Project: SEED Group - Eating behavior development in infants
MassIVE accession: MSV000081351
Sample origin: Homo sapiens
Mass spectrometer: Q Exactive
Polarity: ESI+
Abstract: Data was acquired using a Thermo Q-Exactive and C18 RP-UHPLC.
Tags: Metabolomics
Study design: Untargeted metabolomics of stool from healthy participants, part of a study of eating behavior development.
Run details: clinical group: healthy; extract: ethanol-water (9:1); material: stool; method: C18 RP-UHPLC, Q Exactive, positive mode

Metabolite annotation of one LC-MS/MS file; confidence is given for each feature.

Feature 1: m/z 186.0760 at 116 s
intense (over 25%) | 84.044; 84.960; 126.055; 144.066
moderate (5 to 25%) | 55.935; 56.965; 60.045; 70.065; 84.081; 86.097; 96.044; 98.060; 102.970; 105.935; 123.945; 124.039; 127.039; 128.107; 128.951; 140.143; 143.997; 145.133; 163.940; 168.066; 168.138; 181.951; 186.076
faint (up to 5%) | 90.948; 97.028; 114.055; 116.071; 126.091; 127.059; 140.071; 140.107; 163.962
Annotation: The ion is C8H12NO4+.
Candidates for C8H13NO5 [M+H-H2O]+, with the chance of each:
CC(=O)NC1C2OCC(O2)C(O)C1O: 17%
something else: 83%
Peak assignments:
60.045 C2H6NO+
70.065 C4H8N+
84.044 C4H6NO+
84.081 C5H10N+
86.097 C5H12N+ (C3O4 lost)
96.044 C5H6NO+ (C3H6O3 lost)
97.028 C5H5O2+ (C3H7NO2 lost)
98.060 C5H8NO+ (C3H4O3 lost)
114.055 C5H8NO2+ (C3H4O2 lost)
116.071 C5H10NO2+ (C3H2O2 lost)
124.039 C6H6NO2+ (C2H6O2 lost)
126.055 C6H8NO2+ (C2H4O2 lost)
127.039 C6H7O3+ (C2H5NO lost)
140.071 C7H10NO2+ (CH2O2 lost)
144.066 C6H10NO3+ (C2H2O lost)
168.066 C8H10NO3+ (H2O lost)
186.076 precursor

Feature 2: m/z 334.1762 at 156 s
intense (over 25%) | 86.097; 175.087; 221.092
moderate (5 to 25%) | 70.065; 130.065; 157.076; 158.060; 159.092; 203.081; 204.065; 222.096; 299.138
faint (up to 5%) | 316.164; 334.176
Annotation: C17H24N3O4+; most likely C17H23N3O4 as [M+H]+. No structure assigned. Likely class: Carboxylic acids and derivatives.
Candidates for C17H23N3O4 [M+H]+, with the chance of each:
CC(C)CC(N)C(=O)NC(CC1C(=O)Nc2ccccc21)C(=O)O (in silico): 11%
something else: 89%
Peak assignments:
70.065 C4H8N+
86.097 C5H12N+
130.065 C9H8N+
157.076 C10H9N2+
158.060 C10H8NO+
159.092 C10H11N2+
175.087 C10H11N2O+
203.081 C11H11N2O2+
204.065 C11H10NO3+
221.092 C11H13N2O3+
299.138 C17H19N2O3+ (H2O + NH3 lost)
316.164 C17H22N3O3+ (H2O lost)
334.176 precursor

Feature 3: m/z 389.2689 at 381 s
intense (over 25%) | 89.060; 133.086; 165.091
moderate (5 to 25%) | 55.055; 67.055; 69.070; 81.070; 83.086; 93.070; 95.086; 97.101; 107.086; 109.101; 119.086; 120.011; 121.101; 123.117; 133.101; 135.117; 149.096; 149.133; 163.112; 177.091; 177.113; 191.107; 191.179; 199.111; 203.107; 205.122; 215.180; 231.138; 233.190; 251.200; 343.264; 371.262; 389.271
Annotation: The ion is C24H37O4+. May be an in-source fragment.
Peak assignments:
55.055 C4H7+
67.055 C5H7+
69.070 C5H9+
81.070 C6H9+
83.086 C6H11+
93.070 C7H9+
95.086 C7H11+
97.101 C7H13+
107.086 C8H11+
109.101 C8H13+
119.086 C9H11+
121.101 C9H13+
123.117 C9H15+
135.117 C10H15+
149.096 C10H13O+
149.133 C11H17+
163.112 C11H15O+
165.091 C10H13O2+
177.091 C11H13O2+
191.107 C12H15O2+
191.179 C14H23+
199.111 C14H15O+
203.107 C13H15O2+
205.122 C13H17O2+
215.180 C16H23+
231.138 C15H19O2+
233.190 C16H25O+
251.200 C16H27O2+
343.264 C23H35O2+ (CH2O2 lost)
389.271 precursor
